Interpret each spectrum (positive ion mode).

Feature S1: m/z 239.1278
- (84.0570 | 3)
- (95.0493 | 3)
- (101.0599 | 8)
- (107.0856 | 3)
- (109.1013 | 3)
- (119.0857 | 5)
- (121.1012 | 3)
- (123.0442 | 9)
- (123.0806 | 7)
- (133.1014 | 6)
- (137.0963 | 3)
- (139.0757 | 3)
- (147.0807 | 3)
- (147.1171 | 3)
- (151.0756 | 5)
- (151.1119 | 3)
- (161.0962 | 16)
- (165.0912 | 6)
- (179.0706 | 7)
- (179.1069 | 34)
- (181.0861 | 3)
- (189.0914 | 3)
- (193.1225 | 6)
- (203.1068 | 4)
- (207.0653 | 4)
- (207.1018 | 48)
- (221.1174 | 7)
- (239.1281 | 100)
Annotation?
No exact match. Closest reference: Methyl jasmonate, CCC=CCC1C(=O)CCC1CC(=O)OC ([M+H]+ 225.1485), shifted by +13.9793 (+O -H2). That gives C13H18O4 ([M+H]+). The formula is firmer than the structure. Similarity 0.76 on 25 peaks. Eluted at 15.3 min.
Peak formulas, by exact mass: 239.1281 C13H19O4+ precursor | 221.1174 C13H17O3+ loss of H2O | 207.1018 C12H15O3+ loss of CH4O | 203.1068 C13H15O2+ loss of 2 H2O | 193.1225 C12H17O2+ loss of CH2O2 | 189.0914 C12H13O2+ loss of CH6O2 | 179.1069 C11H15O2+ loss of C2H4O2 | 179.0706 C10H11O3+ loss of C3H8O | 165.0912 C10H13O2+ loss of C3H6O2 | 161.0962 C11H13O+ loss of C2H6O3 | 151.1119 C10H15O+ loss of C3H4O3 | 151.0756 C9H11O2+ loss of C4H8O2 | 147.1171 C11H15+ loss of C2H4O4 | 147.0807 C10H11O+ loss of C3H8O3 | 137.0963 C9H13O+ loss of C4H6O3 | 133.1014 C10H13+ loss of C3H6O4 | 123.0806 C8H11O+ loss of C5H8O3 | 123.0442 C7H7O2+ loss of C6H12O2 | 121.1012 C9H13+ loss of C4H6O4 | 119.0857 C9H11+ loss of C4H8O4 | 109.1013 C8H13+ loss of C5H6O4 | 107.0856 C8H11+ loss of C5H8O4 | 95.0493 C6H7O+ loss of C7H12O3

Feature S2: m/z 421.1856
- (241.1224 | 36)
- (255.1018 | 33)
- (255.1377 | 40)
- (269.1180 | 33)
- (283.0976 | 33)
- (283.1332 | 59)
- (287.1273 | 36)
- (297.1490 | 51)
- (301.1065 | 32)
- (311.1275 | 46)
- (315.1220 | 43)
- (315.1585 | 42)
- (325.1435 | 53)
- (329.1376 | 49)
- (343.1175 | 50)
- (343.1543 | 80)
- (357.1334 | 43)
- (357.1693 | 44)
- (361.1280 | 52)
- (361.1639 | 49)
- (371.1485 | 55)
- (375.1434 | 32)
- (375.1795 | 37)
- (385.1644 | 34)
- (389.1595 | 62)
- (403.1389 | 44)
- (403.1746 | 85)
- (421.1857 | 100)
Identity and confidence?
Likely formula C22H28O8 ([M+H]+, ion C22H29O8+). Estimated probability 0.93. Eluted at 15.3 min.
Peak formulas, by exact mass: 421.1857 C22H29O8+ precursor | 403.1746 C22H27O7+ loss of H2O | 389.1595 C21H25O7+ loss of CH4O | 385.1644 C22H25O6+ loss of 2 H2O | 375.1795 C21H27O6+ loss of CH2O2 | 375.1434 C20H23O7+ loss of C2H6O | 371.1485 C21H23O6+ loss of CH6O2 | 361.1639 C20H25O6+ loss of C2H4O2 | 361.1280 C19H21O7+ loss of C3H8O | 357.1693 C21H25O5+ loss of CH2O2 + H2O | 357.1334 C20H21O6+ loss of C2H8O2 | 343.1543 C20H23O5+ loss of C2H6O3 | 343.1175 C19H19O6+ loss of C3H10O2 | 325.1435 C20H21O4+ loss of C2H8O4 | 315.1585 C19H23O4+ loss of C3H6O4 | 315.1220 C18H19O5+ loss of C4H10O3 | 311.1275 C19H19O4+ loss of C3H10O4 | 301.1065 C17H17O5+ loss of C5H12O3 | 297.1490 C19H21O3+ loss of C3H8O5 | 287.1273 C17H19O4+ loss of C5H10O4 | 283.1332 C18H19O3+ loss of C4H10O5 | 269.1180 C17H17O3+ loss of C5H12O5 | 255.1377 C17H19O2+ loss of C5H10O6 | 255.1018 C16H15O3+ loss of C6H14O5 | 241.1224 C16H17O2+ loss of C6H12O6

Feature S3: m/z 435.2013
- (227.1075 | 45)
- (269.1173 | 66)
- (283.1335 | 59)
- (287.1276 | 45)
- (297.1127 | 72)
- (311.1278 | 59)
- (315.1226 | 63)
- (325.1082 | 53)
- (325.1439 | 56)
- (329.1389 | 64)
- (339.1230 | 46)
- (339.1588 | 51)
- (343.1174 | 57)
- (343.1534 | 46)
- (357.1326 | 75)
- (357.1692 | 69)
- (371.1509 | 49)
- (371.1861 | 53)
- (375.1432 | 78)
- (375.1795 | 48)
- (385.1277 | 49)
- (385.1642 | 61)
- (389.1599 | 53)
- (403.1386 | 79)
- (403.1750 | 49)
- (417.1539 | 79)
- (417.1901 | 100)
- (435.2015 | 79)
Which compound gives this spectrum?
Ion formula C23H31O8+; adduct and structure open. Estimated probability 0.93. Eluted at 15.3 min.
Peak formulas, by exact mass: 435.2015 C23H31O8+ precursor | 417.1901 C23H29O7+ loss of H2O | 403.1750 C22H27O7+ loss of CH4O | 389.1599 C21H25O7+ loss of C2H6O | 385.1642 C22H25O6+ loss of CH6O2 | 375.1795 C21H27O6+ loss of C2H4O2 | 375.1432 C20H23O7+ loss of C3H8O | 371.1861 C22H27O5+ loss of CH2O2 + H2O | 357.1692 C21H25O5+ loss of C2H6O3 | 357.1326 C20H21O6+ loss of C3H10O2 | 343.1534 C20H23O5+ loss of C3H8O3 | 339.1588 C21H23O4+ loss of C2H8O4 | 339.1230 C20H19O5+ loss of C3H12O3 | 329.1389 C19H21O5+ loss of C4H10O3 | 325.1439 C20H21O4+ loss of C3H10O4 | 315.1226 C18H19O5+ loss of C5H12O3 | 287.1276 C17H19O4+ loss of C6H12O4 | 283.1335 C18H19O3+ loss of C5H12O5 | 269.1173 C17H17O3+ loss of C6H14O5 | 227.1075 C15H15O2+

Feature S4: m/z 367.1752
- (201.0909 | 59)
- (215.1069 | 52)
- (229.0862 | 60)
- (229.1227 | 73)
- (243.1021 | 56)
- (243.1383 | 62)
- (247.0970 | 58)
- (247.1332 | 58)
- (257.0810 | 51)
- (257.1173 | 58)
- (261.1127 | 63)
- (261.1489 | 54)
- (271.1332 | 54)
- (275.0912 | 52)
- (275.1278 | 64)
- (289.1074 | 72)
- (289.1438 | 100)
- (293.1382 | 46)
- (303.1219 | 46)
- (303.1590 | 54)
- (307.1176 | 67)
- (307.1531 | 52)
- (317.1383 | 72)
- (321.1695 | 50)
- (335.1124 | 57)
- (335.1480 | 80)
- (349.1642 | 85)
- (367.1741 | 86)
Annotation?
Likely formula C19H26O7 ([M+H]+, ion C19H27O7+). Estimated probability 0.95. Eluted at 15.3 min.
Peak formulas, by exact mass: 367.1741 C19H27O7+ precursor | 349.1642 C19H25O6+ loss of H2O | 321.1695 C18H25O5+ loss of CH2O2 | 317.1383 C18H21O5+ loss of CH6O2 | 307.1176 C16H19O6+ loss of C3H8O | 303.1590 C18H23O4+ loss of CH2O2 + H2O | 303.1219 C17H19O5+ loss of C2H8O2 | 293.1382 C16H21O5+ loss of C3H6O2 | 289.1438 C17H21O4+ loss of C2H6O3 | 289.1074 C16H17O5+ loss of C3H10O2 | 275.1278 C16H19O4+ loss of C3H8O3 | 271.1332 C17H19O3+ loss of C2H8O4 | 261.1489 C16H21O3+ loss of C3H6O4 | 261.1127 C15H17O4+ loss of C4H10O3 | 257.1173 C16H17O3+ loss of C3H10O4 | 247.1332 C15H19O3+ loss of C4H8O4 | 247.0970 C14H15O4+ loss of C5H12O3 | 243.1383 C16H19O2+ loss of C3H8O5 | 229.1227 C15H17O2+ loss of C4H10O5 | 215.1069 C14H15O2+ loss of C5H12O5 | 201.0909 C13H13O2+ loss of C6H14O5

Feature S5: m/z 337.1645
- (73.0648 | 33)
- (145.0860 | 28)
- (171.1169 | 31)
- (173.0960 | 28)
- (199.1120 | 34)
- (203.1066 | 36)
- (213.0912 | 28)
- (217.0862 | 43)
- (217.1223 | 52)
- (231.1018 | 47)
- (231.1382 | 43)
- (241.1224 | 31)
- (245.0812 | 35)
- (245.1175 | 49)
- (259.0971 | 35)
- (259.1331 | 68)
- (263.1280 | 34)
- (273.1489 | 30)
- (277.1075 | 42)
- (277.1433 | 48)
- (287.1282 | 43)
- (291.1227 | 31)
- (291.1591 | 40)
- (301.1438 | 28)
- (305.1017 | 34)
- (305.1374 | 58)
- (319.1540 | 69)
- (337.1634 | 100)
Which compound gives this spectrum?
Likely formula C18H24O6 ([M+H]+, ion C18H25O6+). Estimated probability 0.94. Eluted at 15.4 min.
Peak formulas, by exact mass: 337.1634 C18H25O6+ precursor | 319.1540 C18H23O5+ loss of H2O | 301.1438 C18H21O4+ loss of 2 H2O | 291.1591 C17H23O4+ loss of CH2O2 | 291.1227 C16H19O5+ loss of C2H6O | 287.1282 C17H19O4+ loss of CH6O2 | 277.1433 C16H21O4+ loss of C2H4O2 | 277.1075 C15H17O5+ loss of C3H8O | 273.1489 C17H21O3+ loss of CH2O2 + H2O | 263.1280 C15H19O4+ loss of C3H6O2 | 259.1331 C16H19O3+ loss of C2H6O3 | 259.0971 C15H15O4+ loss of C3H10O2 | 245.1175 C15H17O3+ loss of C3H8O3 | 241.1224 C16H17O2+ loss of C2H8O4 | 231.1382 C15H19O2+ loss of C3H6O4 | 231.1018 C14H15O3+ loss of C4H10O3 | 217.1223 C14H17O2+ loss of C4H8O4 | 217.0862 C13H13O3+ loss of C5H12O3 | 203.1066 C13H15O2+ loss of C5H10O4 | 199.1120 C14H15O+ loss of C4H10O5 | 173.0960 C12H13O+ loss of C6H12O5 | 171.1169 C13H15+ loss of C5H10O6 | 145.0860 C7H13O3+ loss of C11H12O3 | 73.0648 C4H9O+

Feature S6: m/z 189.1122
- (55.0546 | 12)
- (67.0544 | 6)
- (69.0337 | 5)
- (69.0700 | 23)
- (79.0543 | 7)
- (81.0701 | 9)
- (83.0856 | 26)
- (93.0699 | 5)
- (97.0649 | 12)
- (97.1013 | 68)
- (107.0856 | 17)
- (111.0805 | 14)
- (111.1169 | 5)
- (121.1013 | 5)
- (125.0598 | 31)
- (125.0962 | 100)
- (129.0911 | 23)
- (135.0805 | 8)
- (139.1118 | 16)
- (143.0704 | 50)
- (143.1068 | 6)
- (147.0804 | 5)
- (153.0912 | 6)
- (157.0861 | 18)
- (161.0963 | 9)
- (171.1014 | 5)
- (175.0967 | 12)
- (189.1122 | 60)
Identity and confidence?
Formula C9H16O4, ion [M+H]+. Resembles Azelaic acid (O=C(O)CCCCCCCC(=O)O) but not peak for peak; possibly an isomer. Shorthand FA 9:1;O2. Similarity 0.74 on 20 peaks. Eluted at 15.4 min.
Peak formulas, by exact mass: 189.1122 C9H17O4+ precursor | 171.1014 C9H15O3+ loss of H2O | 153.0912 C9H13O2+ loss of 2 H2O | 143.1068 C8H15O2+ loss of CH2O2 | 135.0805 C9H11O+ loss of 3 H2O | 125.0962 C8H13O+ loss of CH2O2 + H2O | 111.0805 C7H11O+ loss of C2H6O3 | 107.0856 C8H11+ loss of CH6O4 | 97.1013 C7H13+ loss of C2H4O4 | 93.0699 C7H9+ loss of C2H8O4 | 83.0856 C6H11+ loss of C3H6O4 | 81.0701 C6H9+ loss of C3H8O4 | 79.0543 C6H7+ loss of C3H10O4 | 69.0700 C5H9+ loss of C4H8O4 | 69.0337 C4H5O+ loss of C5H12O3 | 67.0544 C5H7+ loss of C4H10O4 | 55.0546 C4H7+ loss of C5H10O4

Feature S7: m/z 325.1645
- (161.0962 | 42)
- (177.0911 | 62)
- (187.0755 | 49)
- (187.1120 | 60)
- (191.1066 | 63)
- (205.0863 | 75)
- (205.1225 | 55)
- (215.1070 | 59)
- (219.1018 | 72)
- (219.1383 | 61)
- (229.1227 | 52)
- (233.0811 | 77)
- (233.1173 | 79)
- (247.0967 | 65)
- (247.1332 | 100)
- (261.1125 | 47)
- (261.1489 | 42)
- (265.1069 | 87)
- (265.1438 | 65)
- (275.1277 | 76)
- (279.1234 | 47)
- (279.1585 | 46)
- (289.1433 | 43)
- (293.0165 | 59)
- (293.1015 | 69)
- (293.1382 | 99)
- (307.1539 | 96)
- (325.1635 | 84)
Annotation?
Likely formula C17H24O6 ([M+H]+, ion C17H25O6+). Estimated probability 0.86. Eluted at 15.5 min.
Peak formulas, by exact mass: 325.1635 C17H25O6+ precursor | 307.1539 C17H23O5+ loss of H2O | 293.1382 C16H21O5+ loss of CH4O | 289.1433 C17H21O4+ loss of 2 H2O | 279.1585 C16H23O4+ loss of CH2O2 | 279.1234 C15H19O5+ loss of C2H6O | 275.1277 C16H19O4+ loss of CH6O2 | 265.1438 C15H21O4+ loss of C2H4O2 | 265.1069 C14H17O5+ loss of C3H8O | 261.1489 C16H21O3+ loss of CH2O2 + H2O | 261.1125 C15H17O4+ loss of C2H8O2 | 247.1332 C15H19O3+ loss of C2H6O3 | 247.0967 C14H15O4+ loss of C3H10O2 | 233.1173 C14H17O3+ loss of C3H8O3 | 229.1227 C15H17O2+ loss of C2H8O4 | 219.1383 C14H19O2+ loss of C3H6O4 | 219.1018 C13H15O3+ loss of C4H10O3 | 215.1070 C14H15O2+ loss of C3H10O4 | 205.1225 C13H17O2+ loss of C4H8O4 | 205.0863 C12H13O3+ loss of C5H12O3 | 191.1066 C12H15O2+ loss of C5H10O4 | 187.1120 C13H15O+ loss of C4H10O5 | 177.0911 C11H13O2+ loss of C6H12O4 | 161.0962 C11H13O+ loss of C6H12O5

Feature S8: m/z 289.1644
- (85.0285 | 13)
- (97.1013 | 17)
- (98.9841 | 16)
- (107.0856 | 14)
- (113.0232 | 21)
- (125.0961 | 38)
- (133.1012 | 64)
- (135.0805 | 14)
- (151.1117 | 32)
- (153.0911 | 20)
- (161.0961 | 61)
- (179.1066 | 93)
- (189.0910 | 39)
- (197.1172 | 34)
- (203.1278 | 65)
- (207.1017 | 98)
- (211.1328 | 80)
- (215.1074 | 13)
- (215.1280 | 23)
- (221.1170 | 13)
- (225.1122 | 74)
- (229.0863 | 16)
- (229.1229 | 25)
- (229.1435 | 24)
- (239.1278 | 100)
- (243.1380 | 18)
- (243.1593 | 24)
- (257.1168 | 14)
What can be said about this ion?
Likely formula C14H24O6 ([M+H]+, ion C14H25O6+). Estimated probability 0.91. Eluted at 15.9 min.
Peak formulas, by exact mass: 243.1593 C13H23O4+ loss of CH2O2 | 239.1278 C13H19O4+ loss of CH6O2 | 229.1435 C12H21O4+ loss of C2H4O2 | 225.1122 C12H17O4+ loss of C2H8O2 | 221.1170 C13H17O3+ loss of CH8O3 | 215.1280 C11H19O4+ loss of C3H6O2 | 211.1328 C12H19O3+ loss of C2H6O3 | 207.1017 C12H15O3+ loss of C2H10O3 | 203.1278 C10H19O4+ loss of C4H6O2 | 197.1172 C11H17O3+ loss of C3H8O3 | 189.0910 C12H13O2+ loss of C2H12O4 | 179.1066 C11H15O2+ loss of C3H10O4 | 161.0961 C11H13O+ loss of C3H12O5 | 153.0911 C9H13O2+ loss of C5H12O4 | 151.1117 C10H15O+ loss of C4H10O5 | 135.0805 C9H11O+ loss of C5H14O5 | 133.1012 C10H13+ loss of C4H12O6 | 125.0961 C8H13O+ loss of C6H12O5 | 113.0232 C5H5O3+ loss of C9H20O3 | 107.0856 C8H11+ loss of C6H14O6 | 97.1013 C7H13+ loss of C7H12O6 | 85.0285 C4H5O2+

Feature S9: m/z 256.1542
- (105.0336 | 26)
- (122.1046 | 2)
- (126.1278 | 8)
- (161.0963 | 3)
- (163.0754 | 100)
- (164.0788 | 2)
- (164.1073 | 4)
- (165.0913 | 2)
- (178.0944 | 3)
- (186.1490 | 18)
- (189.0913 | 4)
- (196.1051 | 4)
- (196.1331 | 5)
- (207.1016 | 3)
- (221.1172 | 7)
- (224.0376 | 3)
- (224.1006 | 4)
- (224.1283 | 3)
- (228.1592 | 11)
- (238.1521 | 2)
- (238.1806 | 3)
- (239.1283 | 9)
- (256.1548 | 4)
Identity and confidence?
Ion formula C13H22NO4+; adduct and structure open. Estimated probability 0.98. Eluted at 15.9 min.
Peak formulas, by exact mass: 256.1548 C13H22NO4+ precursor | 239.1283 C13H19O4+ loss of NH3 | 228.1592 C12H22NO3+ loss of CO | 221.1172 C13H17O3+ loss of H2O + NH3 | 196.1331 C11H18NO2+ loss of C2H4O2 | 186.1490 C10H20NO2+ loss of C3H2O2 | 163.0754 C10H11O2+ loss of C3H11NO2 | 105.0336 C7H5O+ loss of C6H17NO3

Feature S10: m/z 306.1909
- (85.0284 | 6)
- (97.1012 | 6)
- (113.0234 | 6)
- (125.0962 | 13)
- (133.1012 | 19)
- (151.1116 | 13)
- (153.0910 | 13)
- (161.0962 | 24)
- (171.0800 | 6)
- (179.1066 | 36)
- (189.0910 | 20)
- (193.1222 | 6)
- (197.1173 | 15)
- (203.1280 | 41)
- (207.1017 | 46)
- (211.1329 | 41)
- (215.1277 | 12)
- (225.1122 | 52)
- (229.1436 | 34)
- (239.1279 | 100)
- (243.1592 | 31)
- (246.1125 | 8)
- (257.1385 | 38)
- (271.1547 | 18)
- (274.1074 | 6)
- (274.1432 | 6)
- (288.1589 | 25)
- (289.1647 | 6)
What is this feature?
Likely formula C14H24O6 ([M+NH4]+, ion C14H28NO6+). Estimated probability 0.99. Eluted at 15.9 min.
Peak formulas, by exact mass: 271.1547 C14H23O5+ loss of H2O + NH3 | 257.1385 C13H21O5+ loss of CH7NO | 243.1592 C13H23O4+ loss of CH5NO2 | 239.1279 C13H19O4+ loss of CH9NO2 | 229.1436 C12H21O4+ loss of C2H7NO2 | 225.1122 C12H17O4+ loss of C2H11NO2 | 215.1277 C11H19O4+ loss of C3H9NO2 | 211.1329 C12H19O3+ loss of C2H9NO3 | 207.1017 C12H15O3+ loss of C2H13NO3 | 203.1280 C10H19O4+ loss of C4H9NO2 | 197.1173 C11H17O3+ loss of C3H11NO3 | 193.1222 C12H17O2+ loss of C2H11NO4 | 189.0910 C12H13O2+ loss of C2H15NO4 | 179.1066 C11H15O2+ loss of C3H13NO4 | 161.0962 C11H13O+ loss of C3H15NO5 | 153.0910 C9H13O2+ loss of C5H15NO4 | 151.1116 C10H15O+ loss of C4H13NO5 | 133.1012 C10H13+ loss of C4H15NO6 | 125.0962 C8H13O+ loss of C6H15NO5 | 113.0234 C5H5O3+ loss of C9H23NO3 | 97.1012 C7H13+ | 85.0284 C4H5O2+

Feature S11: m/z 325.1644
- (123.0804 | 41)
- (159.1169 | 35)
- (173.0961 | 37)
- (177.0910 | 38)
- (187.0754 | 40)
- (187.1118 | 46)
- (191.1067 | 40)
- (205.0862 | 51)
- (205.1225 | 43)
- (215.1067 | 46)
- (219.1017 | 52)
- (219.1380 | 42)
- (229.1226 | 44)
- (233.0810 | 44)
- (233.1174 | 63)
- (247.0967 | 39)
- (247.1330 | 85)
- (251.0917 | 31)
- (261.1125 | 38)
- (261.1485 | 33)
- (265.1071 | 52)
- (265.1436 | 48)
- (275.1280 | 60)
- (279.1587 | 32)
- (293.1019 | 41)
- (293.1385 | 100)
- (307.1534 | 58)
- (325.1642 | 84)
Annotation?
Likely formula C17H24O6 ([M+H]+, ion C17H25O6+). Estimated probability 0.86. Eluted at 15.9 min.
Peak formulas, by exact mass: 325.1642 C17H25O6+ precursor | 307.1534 C17H23O5+ loss of H2O | 293.1385 C16H21O5+ loss of CH4O | 279.1587 C16H23O4+ loss of CH2O2 | 275.1280 C16H19O4+ loss of CH6O2 | 265.1436 C15H21O4+ loss of C2H4O2 | 265.1071 C14H17O5+ loss of C3H8O | 261.1485 C16H21O3+ loss of CH2O2 + H2O | 261.1125 C15H17O4+ loss of C2H8O2 | 251.0917 C13H15O5+ loss of C4H10O | 247.1330 C15H19O3+ loss of C2H6O3 | 247.0967 C14H15O4+ loss of C3H10O2 | 233.1174 C14H17O3+ loss of C3H8O3 | 229.1226 C15H17O2+ loss of C2H8O4 | 219.1380 C14H19O2+ loss of C3H6O4 | 219.1017 C13H15O3+ loss of C4H10O3 | 215.1067 C14H15O2+ loss of C3H10O4 | 205.1225 C13H17O2+ loss of C4H8O4 | 205.0862 C12H13O3+ loss of C5H12O3 | 191.1067 C12H15O2+ loss of C5H10O4 | 187.1118 C13H15O+ loss of C4H10O5 | 177.0910 C11H13O2+ loss of C6H12O4 | 173.0961 C12H13O+ loss of C5H12O5 | 159.1169 C12H15+ loss of C5H10O6 | 123.0804 C8H11O+

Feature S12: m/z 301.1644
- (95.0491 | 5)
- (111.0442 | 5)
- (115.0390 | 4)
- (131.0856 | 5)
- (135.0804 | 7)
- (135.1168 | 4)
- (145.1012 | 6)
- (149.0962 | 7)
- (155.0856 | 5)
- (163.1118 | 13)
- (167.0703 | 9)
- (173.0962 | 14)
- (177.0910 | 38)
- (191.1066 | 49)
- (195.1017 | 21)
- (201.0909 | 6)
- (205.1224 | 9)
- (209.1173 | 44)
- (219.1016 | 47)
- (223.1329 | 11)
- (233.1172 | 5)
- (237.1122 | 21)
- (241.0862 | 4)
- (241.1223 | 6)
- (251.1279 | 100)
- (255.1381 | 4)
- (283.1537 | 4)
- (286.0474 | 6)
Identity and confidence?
Likely formula C15H24O6 ([M+H]+, ion C15H25O6+). Estimated probability 0.98. Eluted at 16.0 min.
Peak formulas, by exact mass: 251.1279 C14H19O4+ loss of CH6O2 | 237.1122 C13H17O4+ loss of C2H8O2 | 233.1172 C14H17O3+ loss of CH8O3 | 223.1329 C13H19O3+ loss of C2H6O3 | 219.1016 C13H15O3+ loss of C2H10O3 | 209.1173 C12H17O3+ loss of C3H8O3 | 205.1224 C13H17O2+ loss of C2H8O4 | 201.0909 C13H13O2+ loss of C2H12O4 | 195.1017 C11H15O3+ loss of C4H10O3 | 191.1066 C12H15O2+ loss of C3H10O4 | 173.0962 C12H13O+ loss of C3H12O5 | 167.0703 C9H11O3+ loss of C6H14O3 | 163.1118 C11H15O+ loss of C4H10O5 | 155.0856 C12H11+ loss of C3H14O6 | 149.0962 C10H13O+ loss of C5H12O5 | 145.1012 C11H13+ loss of C4H12O6 | 135.0804 C9H11O+ loss of C6H14O5 | 131.0856 C10H11+ loss of C5H14O6 | 115.0390 C5H7O3+ loss of C10H18O3 | 111.0442 C6H7O2+ loss of C9H18O4 | 95.0491 C6H7O+

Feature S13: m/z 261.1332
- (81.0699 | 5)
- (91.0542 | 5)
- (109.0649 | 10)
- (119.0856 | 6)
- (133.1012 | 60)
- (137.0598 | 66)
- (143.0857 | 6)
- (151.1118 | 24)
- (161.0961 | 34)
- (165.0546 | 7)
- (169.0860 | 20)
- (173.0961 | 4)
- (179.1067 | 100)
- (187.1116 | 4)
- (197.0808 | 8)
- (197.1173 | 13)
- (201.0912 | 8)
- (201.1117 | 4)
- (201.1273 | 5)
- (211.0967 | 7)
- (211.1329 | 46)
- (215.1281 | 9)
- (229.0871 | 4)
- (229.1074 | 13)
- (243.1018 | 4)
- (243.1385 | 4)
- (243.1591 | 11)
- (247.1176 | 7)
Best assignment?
Likely formula C12H20O6 ([M+H]+, ion C12H21O6+). Estimated probability 0.94. Eluted at 16.0 min.
Peak formulas, by exact mass: 247.1176 C11H19O6+ loss of CH2 | 229.1074 C11H17O5+ loss of CH4O | 215.1281 C11H19O4+ loss of CH2O2 | 211.0967 C11H15O4+ loss of CH6O2 | 201.1117 C10H17O4+ loss of C2H4O2 | 197.1173 C11H17O3+ loss of CH2O2 + H2O | 197.0808 C10H13O4+ loss of C2H8O2 | 179.1067 C11H15O2+ loss of CH6O4 | 169.0860 C9H13O3+ loss of C3H8O3 | 165.0546 C9H9O3+ loss of C3H12O3 | 161.0961 C11H13O+ loss of CH8O5 | 151.1118 C10H15O+ loss of C2H6O5 | 143.0857 C11H11+ loss of CH10O6 | 137.0598 C8H9O2+ loss of C4H12O4 | 133.1012 C10H13+ loss of C2H8O6 | 119.0856 C9H11+ loss of C3H10O6 | 109.0649 C7H9O+ loss of C5H12O5 | 91.0542 C7H7+ loss of C5H14O6 | 81.0699 C6H9+ loss of C6H12O6

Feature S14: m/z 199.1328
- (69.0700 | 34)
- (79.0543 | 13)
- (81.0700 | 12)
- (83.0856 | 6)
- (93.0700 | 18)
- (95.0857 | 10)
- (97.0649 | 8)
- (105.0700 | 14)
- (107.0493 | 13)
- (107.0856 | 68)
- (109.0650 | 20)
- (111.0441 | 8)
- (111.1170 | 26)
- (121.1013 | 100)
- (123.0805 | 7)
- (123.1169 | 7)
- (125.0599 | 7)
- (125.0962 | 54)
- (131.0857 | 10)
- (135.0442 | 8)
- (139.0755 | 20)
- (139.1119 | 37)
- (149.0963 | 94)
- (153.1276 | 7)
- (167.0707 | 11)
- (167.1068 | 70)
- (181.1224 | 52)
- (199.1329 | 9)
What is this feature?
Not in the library, but it fragments like Methyl jasmonate (CCC=CCC1C(=O)CCC1CC(=O)OC) offset by -26.0157 = -C2H2. Formula C11H18O3, [M+H]+. Most simply C2H2 fewer, position undetermined. Treat the relationship as a lead only. Eluted at 16.1 min.
Peak formulas, by exact mass: 199.1329 C11H19O3+ precursor | 181.1224 C11H17O2+ loss of H2O | 167.1068 C10H15O2+ loss of CH4O | 149.0963 C10H13O+ loss of CH6O2 | 139.1119 C9H15O+ loss of C2H4O2 | 139.0755 C8H11O2+ loss of C3H8O | 131.0857 C10H11+ loss of CH8O3 | 125.0962 C8H13O+ loss of C3H6O2 | 125.0599 C7H9O2+ loss of C4H10O | 123.1169 C9H15+ loss of C2H4O3 | 123.0805 C8H11O+ loss of C3H8O2 | 121.1013 C9H13+ loss of C2H6O3 | 111.0441 C6H7O2+ loss of C5H12O | 109.0650 C7H9O+ loss of C4H10O2 | 107.0856 C8H11+ loss of C3H8O3 | 105.0700 C8H9+ loss of C3H10O3 | 97.0649 C6H9O+ loss of C5H10O2 | 95.0857 C7H11+ loss of C4H8O3 | 93.0700 C7H9+ loss of C4H10O3 | 83.0856 C6H11+ loss of C5H8O3 | 81.0700 C6H9+ loss of C5H10O3 | 79.0543 C6H7+ loss of C5H12O3 | 69.0700 C5H9+ loss of C6H10O3

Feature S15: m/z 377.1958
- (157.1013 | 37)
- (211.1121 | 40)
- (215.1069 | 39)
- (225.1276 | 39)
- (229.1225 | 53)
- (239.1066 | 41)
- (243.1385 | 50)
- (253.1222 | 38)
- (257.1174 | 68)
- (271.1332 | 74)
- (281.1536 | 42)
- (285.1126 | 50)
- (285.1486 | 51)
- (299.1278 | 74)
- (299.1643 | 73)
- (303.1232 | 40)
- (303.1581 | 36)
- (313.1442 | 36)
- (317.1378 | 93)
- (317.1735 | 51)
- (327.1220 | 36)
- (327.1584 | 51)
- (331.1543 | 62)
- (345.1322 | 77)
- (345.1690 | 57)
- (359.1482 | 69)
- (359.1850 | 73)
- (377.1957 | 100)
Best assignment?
Ion formula C21H29O6+; adduct and structure open. Estimated probability 1.00. Eluted at 16.1 min.
Peak formulas, by exact mass: 377.1957 C21H29O6+ precursor | 359.1850 C21H27O5+ loss of H2O | 345.1690 C20H25O5+ loss of CH4O | 331.1543 C19H23O5+ loss of C2H6O | 327.1584 C20H23O4+ loss of CH6O2 | 317.1378 C18H21O5+ loss of C3H8O | 313.1442 C19H21O4+ loss of C2H8O2 | 303.1232 C17H19O5+ loss of C4H10O | 299.1643 C19H23O3+ loss of C2H6O3 | 299.1278 C18H19O4+ loss of C3H10O2 | 285.1486 C18H21O3+ loss of C3H8O3 | 281.1536 C19H21O2+ loss of C2H8O4 | 271.1332 C17H19O3+ loss of C4H10O3 | 257.1174 C16H17O3+ loss of C5H12O3 | 243.1385 C16H19O2+ loss of C5H10O4 | 229.1225 C15H17O2+ loss of C6H12O4 | 225.1276 C16H17O+ loss of C5H12O5 | 215.1069 C14H15O2+ loss of C7H14O4 | 211.1121 C15H15O+ loss of C6H14O5 | 157.1013 C12H13+

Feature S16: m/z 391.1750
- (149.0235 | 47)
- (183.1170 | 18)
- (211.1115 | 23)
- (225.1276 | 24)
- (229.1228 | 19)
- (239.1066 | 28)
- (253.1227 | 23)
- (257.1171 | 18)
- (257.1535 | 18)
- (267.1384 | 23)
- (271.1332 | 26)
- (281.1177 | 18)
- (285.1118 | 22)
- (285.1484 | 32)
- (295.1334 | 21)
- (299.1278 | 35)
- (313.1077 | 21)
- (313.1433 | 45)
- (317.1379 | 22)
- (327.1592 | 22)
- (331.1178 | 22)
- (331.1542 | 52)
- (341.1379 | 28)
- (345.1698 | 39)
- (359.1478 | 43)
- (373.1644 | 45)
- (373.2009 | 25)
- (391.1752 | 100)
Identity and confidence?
Likely formula C21H26O7 ([M+H]+, ion C21H27O7+). Estimated probability 0.84. Eluted at 16.1 min.
Peak formulas, by exact mass: 391.1752 C21H27O7+ precursor | 373.1644 C21H25O6+ loss of H2O | 345.1698 C20H25O5+ loss of CH2O2 | 341.1379 C20H21O5+ loss of CH6O2 | 331.1542 C19H23O5+ loss of C2H4O2 | 331.1178 C18H19O6+ loss of C3H8O | 327.1592 C20H23O4+ loss of CH2O2 + H2O | 317.1379 C18H21O5+ loss of C3H6O2 | 313.1433 C19H21O4+ loss of C2H6O3 | 313.1077 C18H17O5+ loss of C3H10O2 | 299.1278 C18H19O4+ loss of C3H8O3 | 295.1334 C19H19O3+ loss of C2H8O4 | 285.1484 C18H21O3+ loss of C3H6O4 | 285.1118 C17H17O4+ loss of C4H10O3 | 281.1177 C18H17O3+ loss of C3H10O4 | 271.1332 C17H19O3+ loss of C4H8O4 | 267.1384 C18H19O2+ loss of C3H8O5 | 257.1535 C17H21O2+ loss of C4H6O5 | 257.1171 C16H17O3+ loss of C5H10O4 | 253.1227 C17H17O2+ loss of C4H10O5 | 239.1066 C16H15O2+ loss of C5H12O5 | 229.1228 C15H17O2+ loss of C6H10O5 | 225.1276 C16H17O+ loss of C5H10O6 | 211.1115 C15H15O+ loss of C6H12O6 | 183.1170 C14H15+ | 149.0235 C8H5O3+
Structure candidates for C21H26O7 [M+H]+, most likely first: 0.08 COC1=CC(O)C2CC3OC(=O)CC4C(C)=C(OC)C(=O)C(C2(C)C1=O)C34C | 0.06 Salvinorin B, COC(=O)C1CC(O)C(=O)C2C1(C)CCC1C(=O)OC(c3ccoc3)CC12C | 0.86 none of these

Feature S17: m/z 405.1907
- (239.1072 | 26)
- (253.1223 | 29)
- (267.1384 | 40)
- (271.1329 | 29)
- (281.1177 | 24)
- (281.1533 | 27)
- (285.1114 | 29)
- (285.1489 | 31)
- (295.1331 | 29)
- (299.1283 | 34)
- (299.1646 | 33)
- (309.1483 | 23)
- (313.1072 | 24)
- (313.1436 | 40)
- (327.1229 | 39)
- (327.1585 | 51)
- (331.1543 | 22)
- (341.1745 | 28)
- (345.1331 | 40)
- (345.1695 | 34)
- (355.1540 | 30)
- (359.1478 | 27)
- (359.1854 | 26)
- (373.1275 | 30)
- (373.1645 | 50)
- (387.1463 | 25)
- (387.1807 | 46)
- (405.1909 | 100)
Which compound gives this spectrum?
Likely formula C22H28O7 ([M+H]+, ion C22H29O7+). Estimated probability 0.89. Eluted at 16.2 min.
Peak formulas, by exact mass: 405.1909 C22H29O7+ precursor | 387.1807 C22H27O6+ loss of H2O | 373.1645 C21H25O6+ loss of CH4O | 359.1854 C21H27O5+ loss of CH2O2 | 355.1540 C21H23O5+ loss of CH6O2 | 345.1695 C20H25O5+ loss of C2H4O2 | 345.1331 C19H21O6+ loss of C3H8O | 341.1745 C21H25O4+ loss of CH2O2 + H2O | 331.1543 C19H23O5+ loss of C3H6O2 | 327.1585 C20H23O4+ loss of C2H6O3 | 327.1229 C19H19O5+ loss of C3H10O2 | 313.1436 C19H21O4+ loss of C3H8O3 | 309.1483 C20H21O3+ loss of C2H8O4 | 299.1646 C19H23O3+ loss of C3H6O4 | 299.1283 C18H19O4+ loss of C4H10O3 | 295.1331 C19H19O3+ loss of C3H10O4 | 285.1489 C18H21O3+ loss of C4H8O4 | 281.1533 C19H21O2+ loss of C3H8O5 | 271.1329 C17H19O3+ loss of C5H10O4 | 267.1384 C18H19O2+ loss of C4H10O5 | 253.1223 C17H17O2+ loss of C5H12O5 | 239.1072 C16H15O2+ loss of C6H14O5

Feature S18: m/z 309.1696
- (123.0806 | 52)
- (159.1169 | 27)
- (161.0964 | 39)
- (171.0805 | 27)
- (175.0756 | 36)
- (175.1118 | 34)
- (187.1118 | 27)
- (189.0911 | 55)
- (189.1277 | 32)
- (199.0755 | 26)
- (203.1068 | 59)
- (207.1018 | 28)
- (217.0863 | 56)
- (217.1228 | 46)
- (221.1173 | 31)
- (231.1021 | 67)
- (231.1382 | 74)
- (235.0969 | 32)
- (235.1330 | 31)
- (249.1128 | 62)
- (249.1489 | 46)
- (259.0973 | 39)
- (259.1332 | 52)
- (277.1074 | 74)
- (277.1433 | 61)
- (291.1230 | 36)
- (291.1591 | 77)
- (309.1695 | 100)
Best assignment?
Ion formula C17H25O5+; adduct and structure open. Estimated probability 0.99. Eluted at 16.2 min.
Peak formulas, by exact mass: 309.1695 C17H25O5+ precursor | 291.1591 C17H23O4+ loss of H2O | 277.1433 C16H21O4+ loss of CH4O | 259.1332 C16H19O3+ loss of CH6O2 | 249.1489 C15H21O3+ loss of C2H4O2 | 249.1128 C14H17O4+ loss of C3H8O | 235.1330 C14H19O3+ loss of C3H6O2 | 235.0969 C13H15O4+ loss of C4H10O | 231.1382 C15H19O2+ loss of C2H6O3 | 231.1021 C14H15O3+ loss of C3H10O2 | 221.1173 C13H17O3+ loss of C4H8O2 | 217.1228 C14H17O2+ loss of C3H8O3 | 207.1018 C12H15O3+ loss of C5H10O2 | 203.1068 C13H15O2+ loss of C4H10O3 | 189.1277 C13H17O+ loss of C4H8O4 | 189.0911 C12H13O2+ loss of C5H12O3 | 187.1118 C13H15O+ loss of C4H10O4 | 175.1118 C12H15O+ loss of C5H10O4 | 175.0756 C11H11O2+ loss of C6H14O3 | 161.0964 C11H13O+ loss of C6H12O4 | 159.1169 C12H15+ loss of C5H10O5 | 123.0806 C8H11O+ loss of C9H14O4

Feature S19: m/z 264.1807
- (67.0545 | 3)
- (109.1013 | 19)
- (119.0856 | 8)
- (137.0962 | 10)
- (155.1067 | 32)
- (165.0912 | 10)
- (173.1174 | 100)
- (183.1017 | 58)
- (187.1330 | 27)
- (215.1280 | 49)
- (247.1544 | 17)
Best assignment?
Likely formula C12H22O5 ([M+NH4]+, ion C12H26NO5+). Estimated probability 0.98. Eluted at 16.2 min.
Peak formulas, by exact mass: 247.1544 C12H23O5+ loss of NH3 | 215.1280 C11H19O4+ loss of CH7NO | 187.1330 C10H19O3+ loss of C2H7NO2 | 183.1017 C10H15O3+ loss of C2H11NO2 | 173.1174 C9H17O3+ loss of C3H9NO2 | 165.0912 C10H13O2+ loss of C2H13NO3 | 155.1067 C9H15O2+ loss of C3H11NO3 | 137.0962 C9H13O+ loss of C3H13NO4 | 119.0856 C9H11+ loss of C3H15NO5 | 109.1013 C8H13+ loss of C4H13NO5
Structure candidates for C12H22O5 [M+NH4]+, most likely first: 0.45 dimethyl 2-hydroxydecanedioate, COC(=O)CCCCCCCC(O)C(=O)OC | 0.04 dimethyl 2-methoxynonanedioate, COC(=O)CCCCCCC(OC)C(=O)OC | 0.51 none of these

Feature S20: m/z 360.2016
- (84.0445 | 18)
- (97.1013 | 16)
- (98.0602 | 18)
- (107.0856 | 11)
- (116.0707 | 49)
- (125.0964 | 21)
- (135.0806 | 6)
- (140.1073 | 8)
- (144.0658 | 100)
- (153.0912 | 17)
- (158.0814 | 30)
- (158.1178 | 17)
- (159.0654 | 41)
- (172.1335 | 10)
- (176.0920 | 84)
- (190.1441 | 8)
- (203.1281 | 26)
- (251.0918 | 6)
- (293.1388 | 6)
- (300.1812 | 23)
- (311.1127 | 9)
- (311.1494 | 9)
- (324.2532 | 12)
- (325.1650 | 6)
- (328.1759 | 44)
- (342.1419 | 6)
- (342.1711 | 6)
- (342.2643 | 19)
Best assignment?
Ion formula C17H30NO7+; adduct and structure open. Estimated probability 1.00. Eluted at 16.2 min.
Peak formulas, by exact mass: 328.1759 C16H26NO6+ loss of CH4O | 325.1650 C17H25O6+ loss of H2O + NH3 | 311.1494 C16H23O6+ loss of CH7NO | 300.1812 C15H26NO5+ loss of C2H4O2 | 293.1388 C16H21O5+ loss of CH9NO2 | 203.1281 C10H19O4+ loss of C7H11NO3 | 190.1441 C9H20NO3+ loss of C8H10O4 | 176.0920 C7H14NO4+ loss of C10H16O3 | 172.1335 C9H18NO2+ loss of C8H12O5 | 159.0654 C7H11O4+ | 158.1178 C8H16NO2+ | 158.0814 C7H12NO3+ | 153.0912 C9H13O2+ | 144.0658 C6H10NO3+ | 140.1073 C8H14NO+ | 135.0806 C9H11O+ | 125.0964 C8H13O+ | 116.0707 C5H10NO2+ | 107.0856 C8H11+ | 98.0602 C5H8NO+ | 97.1013 C7H13+ | 84.0445 C4H6NO+

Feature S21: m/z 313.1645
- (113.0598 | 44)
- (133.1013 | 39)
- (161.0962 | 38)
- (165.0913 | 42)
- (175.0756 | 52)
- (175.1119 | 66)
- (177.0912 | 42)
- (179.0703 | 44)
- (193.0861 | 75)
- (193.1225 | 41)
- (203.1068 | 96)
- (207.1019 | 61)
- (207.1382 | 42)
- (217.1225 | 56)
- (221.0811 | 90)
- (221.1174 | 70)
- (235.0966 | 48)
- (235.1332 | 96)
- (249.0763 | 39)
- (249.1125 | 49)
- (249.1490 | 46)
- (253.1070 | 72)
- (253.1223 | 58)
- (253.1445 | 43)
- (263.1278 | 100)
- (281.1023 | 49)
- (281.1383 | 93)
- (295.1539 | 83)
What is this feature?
Likely formula C16H24O6 ([M+H]+, ion C16H25O6+). Estimated probability 0.84. Eluted at 16.2 min.
Peak formulas, by exact mass: 295.1539 C16H23O5+ loss of H2O | 281.1383 C15H21O5+ loss of CH4O | 263.1278 C15H19O4+ loss of CH6O2 | 253.1445 C14H21O4+ loss of C2H4O2 | 253.1070 C13H17O5+ loss of C3H8O | 249.1490 C15H21O3+ loss of CH2O2 + H2O | 249.1125 C14H17O4+ loss of C2H8O2 | 235.1332 C14H19O3+ loss of C2H6O3 | 235.0966 C13H15O4+ loss of C3H10O2 | 221.1174 C13H17O3+ loss of C3H8O3 | 217.1225 C14H17O2+ loss of C2H8O4 | 207.1382 C13H19O2+ loss of C3H6O4 | 207.1019 C12H15O3+ loss of C4H10O3 | 203.1068 C13H15O2+ loss of C3H10O4 | 193.1225 C12H17O2+ loss of C4H8O4 | 193.0861 C11H13O3+ loss of C5H12O3 | 179.0703 C10H11O3+ loss of C6H14O3 | 177.0912 C11H13O2+ loss of C5H12O4 | 175.1119 C12H15O+ loss of C4H10O5 | 165.0913 C10H13O2+ loss of C6H12O4 | 161.0962 C11H13O+ loss of C5H12O5 | 133.1013 C10H13+ loss of C6H12O6 | 113.0598 C6H9O2+

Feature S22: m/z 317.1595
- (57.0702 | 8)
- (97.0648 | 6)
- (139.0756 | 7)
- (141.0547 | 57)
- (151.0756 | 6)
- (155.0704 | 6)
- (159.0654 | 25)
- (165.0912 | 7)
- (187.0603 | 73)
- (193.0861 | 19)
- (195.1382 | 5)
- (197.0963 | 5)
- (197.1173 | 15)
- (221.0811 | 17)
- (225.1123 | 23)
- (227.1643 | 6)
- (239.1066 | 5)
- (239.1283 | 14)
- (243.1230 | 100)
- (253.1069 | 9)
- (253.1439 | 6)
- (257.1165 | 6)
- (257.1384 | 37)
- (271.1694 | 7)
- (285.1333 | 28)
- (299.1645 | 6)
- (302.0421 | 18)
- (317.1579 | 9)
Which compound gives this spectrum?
Likely formula C15H24O7 ([M+H]+, ion C15H25O7+). Estimated probability 0.73. Eluted at 16.2 min.
Peak formulas, by exact mass: 317.1579 C15H25O7+ precursor | 285.1333 C14H21O6+ loss of CH4O | 257.1384 C13H21O5+ loss of C2H4O2 | 253.1439 C14H21O4+ loss of CH2O2 + H2O | 253.1069 C13H17O5+ loss of C2H8O2 | 243.1230 C12H19O5+ loss of C3H6O2 | 239.1283 C13H19O4+ loss of C2H6O3 | 227.1643 C13H23O3+ loss of C2H2O4 | 225.1123 C12H17O4+ loss of C3H8O3 | 221.0811 C12H13O4+ loss of C3H12O3 | 197.1173 C11H17O3+ loss of C4H8O4 | 197.0963 C14H13O+ loss of CH12O6 | 195.1382 C12H19O2+ loss of C3H6O5 | 187.0603 C8H11O5+ loss of C7H14O2 | 165.0912 C10H13O2+ loss of C5H12O5 | 159.0654 C7H11O4+ loss of C8H14O3 | 155.0704 C8H11O3+ loss of C7H14O4 | 151.0756 C9H11O2+ loss of C6H14O5 | 141.0547 C7H9O3+ loss of C8H16O4 | 139.0756 C8H11O2+ loss of C7H14O5 | 97.0648 C6H9O+ | 57.0702 C4H9+

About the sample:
Source given for the study: environmental samples
Preparation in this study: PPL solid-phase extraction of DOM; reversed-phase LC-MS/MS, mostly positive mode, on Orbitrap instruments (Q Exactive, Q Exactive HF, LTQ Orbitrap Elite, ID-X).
Material: algae extract 45% in marine DOM
Method: laboratory 24
Extract: PPL solid-phase extraction
Data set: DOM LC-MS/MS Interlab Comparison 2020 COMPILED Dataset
